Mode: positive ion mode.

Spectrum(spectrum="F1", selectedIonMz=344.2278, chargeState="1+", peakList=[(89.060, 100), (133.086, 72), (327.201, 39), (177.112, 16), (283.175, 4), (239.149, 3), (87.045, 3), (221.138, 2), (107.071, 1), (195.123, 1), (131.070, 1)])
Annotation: [M+NH4]+ of C14H30O8: heptaethylene glycol, OCCOCCOCCOCCOCCOCCOCCO. Likely class: Organooxygen compounds. Estimated probability 0.96. tR 193 s.
Annotated peaks: 89.060 C4H9O2+ (piece *CCOCCO) | 133.086 C6H13O3+ (piece *CCOCCOCCO) | 177.112 C8H17O4+ (piece *CCOCCOCCOCCO)
Ranked candidates for C14H30O8 [M+NH4]+: 0.96 heptaethylene glycol, OCCOCCOCCOCCOCCOCCOCCO | 0.04 something else

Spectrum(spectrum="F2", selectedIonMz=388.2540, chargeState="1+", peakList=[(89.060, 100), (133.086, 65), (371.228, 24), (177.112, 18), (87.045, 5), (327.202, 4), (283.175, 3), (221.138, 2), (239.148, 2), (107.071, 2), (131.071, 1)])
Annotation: [M+NH4]+ of C16H34O9: Octaethylene glycol, OCCOCCOCCOCCOCCOCCOCCOCCO. Estimated probability 0.91. tR 195 s.
Annotated peaks: 87.045 C4H7O2+ | 89.060 C4H9O2+ (piece *CCOCCO) | 133.086 C6H13O3+ (piece *CCOCCOCCO) | 177.112 C8H17O4+ (piece *CCOCCOCCOCCO)
Ranked candidates for C16H34O9 [M+NH4]+: 0.91 Octaethylene glycol, OCCOCCOCCOCCOCCOCCOCCOCCO | 0.09 something else

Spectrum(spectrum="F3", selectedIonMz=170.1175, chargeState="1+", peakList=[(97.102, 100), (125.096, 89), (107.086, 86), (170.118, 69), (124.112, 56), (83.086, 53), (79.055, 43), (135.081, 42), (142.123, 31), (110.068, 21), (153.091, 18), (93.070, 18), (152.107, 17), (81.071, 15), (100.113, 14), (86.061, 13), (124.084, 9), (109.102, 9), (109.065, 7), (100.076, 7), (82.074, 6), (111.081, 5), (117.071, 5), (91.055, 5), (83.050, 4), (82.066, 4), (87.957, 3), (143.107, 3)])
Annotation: The ion is C9H16NO2+. Estimated probability 1.00. tR 223 s.
Annotated peaks: 79.055 C6H7+ (C3H9NO2 lost) | 81.071 C6H9+ (C3H7NO2 lost) | 83.086 C6H11+ (C3H5NO2 lost) | 86.061 C4H8NO+ (C5H8O lost) | 91.055 C7H7+ (C2H9NO2 lost) | 93.070 C7H9+ (C2H7NO2 lost) | 97.102 C7H13+ (C2H3NO2 lost) | 100.076 C5H10NO+ (C4H6O lost) | 100.113 C6H14N+ (C3H2O2 lost) | 107.086 C8H11+ (CH5NO2 lost) | 109.065 C7H9O+ (C2H7NO lost) | 109.102 C8H13+ (CH3NO2 lost) | 111.081 C7H11O+ (C2H5NO lost) | 117.071 C9H9+ (2 H2O + NH3 lost) | 124.112 C8H14N+ (CH2O2 lost) | 125.096 C8H13O+ (CH3NO lost) | 135.081 C9H11O+ (H2O + NH3 lost) | 142.123 C8H16NO+ (CO lost) | 152.107 C9H14NO+ (H2O lost) | 153.091 C9H13O2+ (NH3 lost) | 170.118 C9H16NO2+ precursor

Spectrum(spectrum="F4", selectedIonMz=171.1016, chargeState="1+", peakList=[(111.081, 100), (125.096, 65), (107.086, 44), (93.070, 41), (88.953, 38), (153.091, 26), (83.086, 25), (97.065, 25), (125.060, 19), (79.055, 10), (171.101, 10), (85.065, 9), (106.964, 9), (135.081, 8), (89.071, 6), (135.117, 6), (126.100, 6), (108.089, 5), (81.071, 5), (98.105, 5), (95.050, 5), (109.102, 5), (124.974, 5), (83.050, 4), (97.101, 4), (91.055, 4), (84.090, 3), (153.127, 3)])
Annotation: C9H15O3+; most likely C9H14O3 as [M+H]+. No structure assigned. Estimated probability 0.85. tR 226 s.
Annotated peaks: 79.055 C6H7+ (C3H8O3 lost) | 81.071 C6H9+ (C3H6O3 lost) | 83.050 C5H7O+ (C4H8O2 lost) | 83.086 C6H11+ (C3H4O3 lost) | 85.065 C5H9O+ (C4H6O2 lost) | 93.070 C7H9+ (C2H6O3 lost) | 95.050 C6H7O+ (C3H8O2 lost) | 97.065 C6H9O+ (C3H6O2 lost) | 97.101 C7H13+ (C2H2O3 lost) | 107.086 C8H11+ (CH2O2 + H2O lost) | 109.102 C8H13+ (CH2O3 lost) | 111.081 C7H11O+ (C2H4O2 lost) | 125.060 C7H9O2+ (C2H6O lost) | 125.096 C8H13O+ (CH2O2 lost) | 135.081 C9H11O+ (2 H2O lost) | 153.091 C9H13O2+ (H2O lost) | 171.101 C9H15O3+ precursor

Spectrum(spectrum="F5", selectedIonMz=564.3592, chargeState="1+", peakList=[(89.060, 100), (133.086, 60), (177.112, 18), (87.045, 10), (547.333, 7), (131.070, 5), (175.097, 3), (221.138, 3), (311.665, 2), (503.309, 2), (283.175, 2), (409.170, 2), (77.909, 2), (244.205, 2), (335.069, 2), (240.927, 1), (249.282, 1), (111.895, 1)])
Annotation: Tentative: dodecaethylene glycol (C24H50O13, [M+NH4]+), OCCOCCOCCOCCOCCOCCOCCOCCOCCOCCOCCOCCO, or a close isomer. tR 234 s.
Annotated peaks: 87.045 C4H7O2+ | 89.060 C4H9O2+ | 131.070 C6H11O3+ | 133.086 C6H13O3+ | 175.097 C8H15O4+ | 177.112 C8H17O4+ | 221.138 C10H21O5+ | 547.333 C24H51O13+ (NH3 lost)

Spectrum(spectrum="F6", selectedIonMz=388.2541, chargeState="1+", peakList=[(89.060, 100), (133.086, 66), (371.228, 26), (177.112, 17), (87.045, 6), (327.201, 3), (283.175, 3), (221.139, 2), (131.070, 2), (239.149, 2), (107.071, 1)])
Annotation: [M+NH4]+ of C16H34O9: Octaethylene glycol, OCCOCCOCCOCCOCCOCCOCCOCCO. Likely class: Organooxygen compounds. Estimated probability 0.91. tR 189 s.
Annotated peaks: 87.045 C4H7O2+ | 89.060 C4H9O2+ (piece *CCOCCO) | 133.086 C6H13O3+ (piece *CCOCCOCCO) | 177.112 C8H17O4+ (piece *CCOCCOCCOCCO)
Ranked candidates for C16H34O9 [M+NH4]+: 0.91 Octaethylene glycol, OCCOCCOCCOCCOCCOCCOCCOCCO | 0.09 something else

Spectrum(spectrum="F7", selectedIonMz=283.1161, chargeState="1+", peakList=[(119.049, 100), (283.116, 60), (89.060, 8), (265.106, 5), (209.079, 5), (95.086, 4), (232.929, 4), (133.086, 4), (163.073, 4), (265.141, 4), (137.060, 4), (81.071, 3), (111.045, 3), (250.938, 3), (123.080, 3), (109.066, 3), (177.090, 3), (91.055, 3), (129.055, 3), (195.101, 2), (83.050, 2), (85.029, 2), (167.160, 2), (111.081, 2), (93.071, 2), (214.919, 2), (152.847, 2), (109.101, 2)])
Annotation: No confident match or formula. tR 209 s.

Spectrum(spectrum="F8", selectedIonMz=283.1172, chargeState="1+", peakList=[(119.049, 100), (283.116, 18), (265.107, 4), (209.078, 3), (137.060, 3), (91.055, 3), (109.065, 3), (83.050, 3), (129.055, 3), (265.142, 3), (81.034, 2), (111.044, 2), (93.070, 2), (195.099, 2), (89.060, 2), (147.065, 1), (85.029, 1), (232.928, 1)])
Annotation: Best ion formula, uncertain: C14H19O6+. Estimated probability 0.68. tR 221 s.
Annotated peaks: 119.049 C8H7O+ | 283.116 C14H19O6+ precursor

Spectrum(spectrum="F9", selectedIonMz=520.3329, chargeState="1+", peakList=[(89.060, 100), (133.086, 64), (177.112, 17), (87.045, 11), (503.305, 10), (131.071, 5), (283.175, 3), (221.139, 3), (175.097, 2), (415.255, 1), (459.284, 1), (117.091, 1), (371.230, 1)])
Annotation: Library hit: undecaethylene glycol; C22H46O12; [M+NH4]+; OCCOCCOCCOCCOCCOCCOCCOCCOCCOCCOCCO. tR 226 s.
Annotated peaks: 87.045 C4H7O2+ | 89.060 C4H9O2+ (piece *CCOCCO) | 131.071 C6H11O3+ | 133.086 C6H13O3+ (piece *CCOCCOCCO) | 175.097 C8H15O4+ | 177.112 C8H17O4+ (piece *CCOCCOCCOCCO) | 221.139 C10H21O5+ (piece *CCOCCOCCOCCOCCO)

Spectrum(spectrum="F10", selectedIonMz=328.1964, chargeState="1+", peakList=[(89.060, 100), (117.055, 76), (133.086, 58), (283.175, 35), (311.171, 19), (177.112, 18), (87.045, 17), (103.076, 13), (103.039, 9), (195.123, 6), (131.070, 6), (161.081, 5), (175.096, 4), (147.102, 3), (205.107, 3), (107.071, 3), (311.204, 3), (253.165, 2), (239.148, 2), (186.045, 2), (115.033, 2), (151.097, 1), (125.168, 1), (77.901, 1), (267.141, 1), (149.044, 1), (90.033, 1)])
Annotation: C13H30NO8+; most likely C13H26O8 as [M+NH4]+. No structure assigned. Estimated probability 0.98. tR 218 s.
Annotated peaks: 87.045 C4H7O2+ | 89.060 C4H9O2+ | 103.039 C4H7O3+ | 103.076 C5H11O2+ | 117.055 C5H9O3+ | 131.070 C6H11O3+ | 133.086 C6H13O3+ | 161.081 C7H13O4+ | 175.096 C8H15O4+ | 177.112 C8H17O4+ | 195.123 C8H19O5+ | 283.175 C12H27O7+ (CH3NO lost) | 311.171 C13H27O8+ (NH3 lost)
Ranked candidates for C13H26O8 [M+NH4]+: 0.45 O=COCCOCCOCCOCCOCCOCCO | 0.11 COC(=O)COCCOCCOCCOCCOCCO | 0.44 something else

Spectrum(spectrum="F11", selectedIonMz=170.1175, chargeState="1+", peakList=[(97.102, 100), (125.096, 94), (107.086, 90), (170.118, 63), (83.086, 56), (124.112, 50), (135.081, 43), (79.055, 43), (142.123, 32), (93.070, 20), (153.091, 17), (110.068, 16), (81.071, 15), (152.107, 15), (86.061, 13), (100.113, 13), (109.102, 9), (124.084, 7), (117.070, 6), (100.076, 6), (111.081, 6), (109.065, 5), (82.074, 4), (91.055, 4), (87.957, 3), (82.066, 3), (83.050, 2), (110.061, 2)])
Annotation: The ion is C9H16NO2+. Estimated probability 1.00. tR 230 s.
Annotated peaks: 79.055 C6H7+ (C3H9NO2 lost) | 81.071 C6H9+ (C3H7NO2 lost) | 83.086 C6H11+ (C3H5NO2 lost) | 86.061 C4H8NO+ (C5H8O lost) | 91.055 C7H7+ (C2H9NO2 lost) | 93.070 C7H9+ (C2H7NO2 lost) | 97.102 C7H13+ (C2H3NO2 lost) | 100.076 C5H10NO+ (C4H6O lost) | 100.113 C6H14N+ (C3H2O2 lost) | 107.086 C8H11+ (CH5NO2 lost) | 109.065 C7H9O+ (C2H7NO lost) | 109.102 C8H13+ (CH3NO2 lost) | 111.081 C7H11O+ (C2H5NO lost) | 117.070 C9H9+ (2 H2O + NH3 lost) | 124.112 C8H14N+ (CH2O2 lost) | 125.096 C8H13O+ (CH3NO lost) | 135.081 C9H11O+ (H2O + NH3 lost) | 142.123 C8H16NO+ (CO lost) | 152.107 C9H14NO+ (H2O lost) | 153.091 C9H13O2+ (NH3 lost) | 170.118 C9H16NO2+ precursor

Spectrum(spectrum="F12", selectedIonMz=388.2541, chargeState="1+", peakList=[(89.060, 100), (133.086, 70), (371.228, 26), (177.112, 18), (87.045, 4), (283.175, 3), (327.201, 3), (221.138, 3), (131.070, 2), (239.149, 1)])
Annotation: [M+NH4]+ of C16H34O9: Octaethylene glycol, OCCOCCOCCOCCOCCOCCOCCOCCO. Estimated probability 0.91. tR 206 s.
Annotated peaks: 87.045 C4H7O2+ | 89.060 C4H9O2+ (piece *CCOCCO) | 133.086 C6H13O3+ (piece *CCOCCOCCO) | 177.112 C8H17O4+ (piece *CCOCCOCCOCCO)
Ranked candidates for C16H34O9 [M+NH4]+: 0.91 Octaethylene glycol, OCCOCCOCCOCCOCCOCCOCCOCCO | 0.09 something else

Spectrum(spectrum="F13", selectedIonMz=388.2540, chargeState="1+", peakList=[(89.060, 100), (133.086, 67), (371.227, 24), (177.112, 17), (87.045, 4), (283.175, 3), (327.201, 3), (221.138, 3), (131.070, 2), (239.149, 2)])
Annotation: [M+NH4]+ of C16H34O9: Octaethylene glycol, OCCOCCOCCOCCOCCOCCOCCOCCO. Likely class: Organooxygen compounds. Estimated probability 0.91. tR 212 s.
Annotated peaks: 87.045 C4H7O2+ | 89.060 C4H9O2+ (piece *CCOCCO) | 133.086 C6H13O3+ (piece *CCOCCOCCO) | 177.112 C8H17O4+ (piece *CCOCCOCCOCCO)
Ranked candidates for C16H34O9 [M+NH4]+: 0.91 Octaethylene glycol, OCCOCCOCCOCCOCCOCCOCCOCCO | 0.09 something else

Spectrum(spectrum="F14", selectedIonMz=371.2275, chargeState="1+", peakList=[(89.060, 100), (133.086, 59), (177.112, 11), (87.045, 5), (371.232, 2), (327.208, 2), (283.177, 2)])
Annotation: [M+H]+ of C16H34O9: Octaethylene glycol, OCCOCCOCCOCCOCCOCCOCCOCCO. Estimated probability 0.92. tR 208 s.
Annotated peaks: 87.045 C4H7O2+ | 89.060 C4H9O2+ (piece *CCOCCO) | 133.086 C6H13O3+ (piece *CCOCCOCCO) | 177.112 C8H17O4+ (piece *CCOCCOCCOCCO) | 371.232 C16H35O9+ precursor
Ranked candidates for C16H34O9 [M+H]+: 0.92 Octaethylene glycol, OCCOCCOCCOCCOCCOCCOCCOCCO | 0.08 something else

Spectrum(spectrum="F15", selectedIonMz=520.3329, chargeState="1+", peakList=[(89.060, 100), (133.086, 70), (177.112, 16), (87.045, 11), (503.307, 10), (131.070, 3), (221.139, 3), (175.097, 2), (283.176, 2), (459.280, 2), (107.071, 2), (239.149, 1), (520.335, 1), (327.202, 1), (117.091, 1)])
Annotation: Level 2: undecaethylene glycol | C22H46O12 | [M+NH4]+ | OCCOCCOCCOCCOCCOCCOCCOCCOCCOCCOCCO. tR 232 s.
Annotated peaks: 87.045 C4H7O2+ | 89.060 C4H9O2+ (piece *CCOCCO) | 131.070 C6H11O3+ | 133.086 C6H13O3+ (piece *CCOCCOCCO) | 175.097 C8H15O4+ | 177.112 C8H17O4+ (piece *CCOCCOCCOCCO) | 221.139 C10H21O5+ (piece *CCOCCOCCOCCOCCO) | 503.307 C22H47O12+ (NH3 lost) | 520.335 C22H50NO12+ precursor

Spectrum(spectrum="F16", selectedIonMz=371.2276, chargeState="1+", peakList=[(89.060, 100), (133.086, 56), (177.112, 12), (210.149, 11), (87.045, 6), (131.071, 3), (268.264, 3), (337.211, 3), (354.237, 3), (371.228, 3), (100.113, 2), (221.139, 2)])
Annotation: [M+H]+ of C16H34O9: Octaethylene glycol, OCCOCCOCCOCCOCCOCCOCCOCCO. Estimated probability 0.91. tR 202 s.
Annotated peaks: 87.045 C4H7O2+ | 89.060 C4H9O2+ (piece *CCOCCO) | 133.086 C6H13O3+ (piece *CCOCCOCCO) | 177.112 C8H17O4+ (piece *CCOCCOCCOCCO) | 371.228 C16H35O9+ precursor
Ranked candidates for C16H34O9 [M+H]+: 0.91 Octaethylene glycol, OCCOCCOCCOCCOCCOCCOCCOCCO | 0.09 something else

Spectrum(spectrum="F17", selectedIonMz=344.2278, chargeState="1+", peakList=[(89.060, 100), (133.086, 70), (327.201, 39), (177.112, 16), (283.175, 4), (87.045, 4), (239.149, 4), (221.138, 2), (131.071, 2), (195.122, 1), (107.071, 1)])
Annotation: [M+NH4]+ of C14H30O8: heptaethylene glycol, OCCOCCOCCOCCOCCOCCOCCO. Estimated probability 0.96. tR 199 s.
Annotated peaks: 89.060 C4H9O2+ (piece *CCOCCO) | 133.086 C6H13O3+ (piece *CCOCCOCCO) | 177.112 C8H17O4+ (piece *CCOCCOCCOCCO)
Ranked candidates for C14H30O8 [M+NH4]+: 0.96 heptaethylene glycol, OCCOCCOCCOCCOCCOCCOCCO | 0.04 something else

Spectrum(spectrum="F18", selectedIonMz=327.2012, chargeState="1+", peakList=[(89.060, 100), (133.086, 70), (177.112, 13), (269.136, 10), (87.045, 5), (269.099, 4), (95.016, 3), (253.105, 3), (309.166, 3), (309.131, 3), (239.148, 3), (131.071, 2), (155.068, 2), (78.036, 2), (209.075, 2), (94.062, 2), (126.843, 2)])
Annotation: [M+H]+ of C14H30O8: heptaethylene glycol, OCCOCCOCCOCCOCCOCCOCCO. Estimated probability 0.96. tR 198 s.
Annotated peaks: 87.045 C4H7O2+ | 89.060 C4H9O2+ (piece *CCOCCO) | 133.086 C6H13O3+ (piece *CCOCCOCCO) | 177.112 C8H17O4+ (piece *CCOCCOCCOCCO)
Ranked candidates for C14H30O8 [M+H]+: 0.96 heptaethylene glycol, OCCOCCOCCOCCOCCOCCOCCO | 0.04 something else

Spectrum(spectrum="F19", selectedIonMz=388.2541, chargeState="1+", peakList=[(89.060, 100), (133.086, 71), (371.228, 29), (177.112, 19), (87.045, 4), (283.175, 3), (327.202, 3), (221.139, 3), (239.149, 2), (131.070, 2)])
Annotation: [M+NH4]+ of C16H34O9: Octaethylene glycol, OCCOCCOCCOCCOCCOCCOCCOCCO. Estimated probability 0.92. tR 217 s.
Annotated peaks: 87.045 C4H7O2+ | 89.060 C4H9O2+ (piece *CCOCCO) | 133.086 C6H13O3+ (piece *CCOCCOCCO) | 177.112 C8H17O4+ (piece *CCOCCOCCOCCO) | 371.228 C16H35O9+ (NH3 lost)
Ranked candidates for C16H34O9 [M+NH4]+: 0.92 Octaethylene glycol, OCCOCCOCCOCCOCCOCCOCCOCCO | 0.08 something else

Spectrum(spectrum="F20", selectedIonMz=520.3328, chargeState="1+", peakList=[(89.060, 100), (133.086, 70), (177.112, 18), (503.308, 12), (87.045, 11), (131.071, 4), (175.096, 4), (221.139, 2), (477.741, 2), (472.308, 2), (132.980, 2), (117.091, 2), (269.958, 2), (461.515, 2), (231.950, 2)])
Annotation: Level 2: undecaethylene glycol | C22H46O12 | [M+NH4]+ | OCCOCCOCCOCCOCCOCCOCCOCCOCCOCCOCCO. tR 214 s.
Annotated peaks: 87.045 C4H7O2+ | 89.060 C4H9O2+ (piece *CCOCCO) | 131.071 C6H11O3+ | 133.086 C6H13O3+ (piece *CCOCCOCCO) | 175.096 C8H15O4+ | 177.112 C8H17O4+ (piece *CCOCCOCCOCCO) | 221.139 C10H21O5+ (piece *CCOCCOCCOCCOCCO) | 503.308 C22H47O12+ (NH3 lost)

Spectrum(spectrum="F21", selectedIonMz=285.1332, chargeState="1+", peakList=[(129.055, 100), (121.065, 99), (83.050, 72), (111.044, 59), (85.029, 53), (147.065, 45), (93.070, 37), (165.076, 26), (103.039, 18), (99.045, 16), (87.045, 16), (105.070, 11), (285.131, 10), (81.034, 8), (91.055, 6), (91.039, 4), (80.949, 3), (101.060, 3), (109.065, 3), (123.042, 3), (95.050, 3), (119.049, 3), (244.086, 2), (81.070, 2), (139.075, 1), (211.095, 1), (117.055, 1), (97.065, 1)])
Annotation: C14H21O6+; most likely C14H20O6 as [M+H]+. No structure assigned. Estimated probability 0.97. tR 235 s.
Annotated peaks: 81.034 C5H5O+ | 83.050 C5H7O+ | 85.029 C4H5O2+ | 87.045 C4H7O2+ | 91.039 C3H7O3+ | 91.055 C7H7+ | 93.070 C7H9+ | 99.045 C5H7O2+ | 103.039 C4H7O3+ | 105.070 C8H9+ | 111.044 C6H7O2+ | 121.065 C8H9O+ | 129.055 C6H9O3+ | 147.065 C6H11O4+ | 165.076 C6H13O5+ | 285.131 C14H21O6+ precursor

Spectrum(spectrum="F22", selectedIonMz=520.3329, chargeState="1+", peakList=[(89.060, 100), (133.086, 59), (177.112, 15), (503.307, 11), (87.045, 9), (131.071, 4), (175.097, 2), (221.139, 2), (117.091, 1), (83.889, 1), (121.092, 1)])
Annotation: Putatively undecaethylene glycol (C22H46O12, [M+NH4]+): OCCOCCOCCOCCOCCOCCOCCOCCOCCOCCOCCO. tR 220 s.
Annotated peaks: 87.045 C4H7O2+ | 89.060 C4H9O2+ (piece *CCOCCO) | 131.071 C6H11O3+ | 133.086 C6H13O3+ (piece *CCOCCOCCO) | 175.097 C8H15O4+ | 177.112 C8H17O4+ (piece *CCOCCOCCOCCO) | 221.139 C10H21O5+ (piece *CCOCCOCCOCCOCCO) | 503.307 C22H47O12+ (NH3 lost)

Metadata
Instrument: Q Exactive
Method: positive mode
Run type: blank
Project: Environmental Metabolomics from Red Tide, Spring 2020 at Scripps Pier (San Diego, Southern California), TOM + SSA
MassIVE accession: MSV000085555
